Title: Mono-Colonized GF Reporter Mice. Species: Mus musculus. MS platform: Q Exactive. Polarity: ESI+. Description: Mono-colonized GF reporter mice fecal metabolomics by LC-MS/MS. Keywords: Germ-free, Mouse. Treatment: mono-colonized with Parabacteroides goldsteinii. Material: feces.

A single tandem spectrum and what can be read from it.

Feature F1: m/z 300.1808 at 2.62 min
74.097 100
89.060 25 C4H9O2+
95.086 25 C7H11+
97.065 57 C6H9O+
99.044 25 C5H7O2+
101.060 32 C5H9O2+
109.065 50 C7H9O+
111.044 29 C6H7O2+
115.076 19 C6H11O2+
121.102 23
123.081 50
125.060 27 C7H9O2+
139.076 19 C8H11O2+
169.086 42 C9H13O3+
179.107 19 C11H15O2+
225.112 21 C12H17O4+
255.113 75
267.123 24

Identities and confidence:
F1 (300.1808): Composition C15H26NO5+; not identified further.
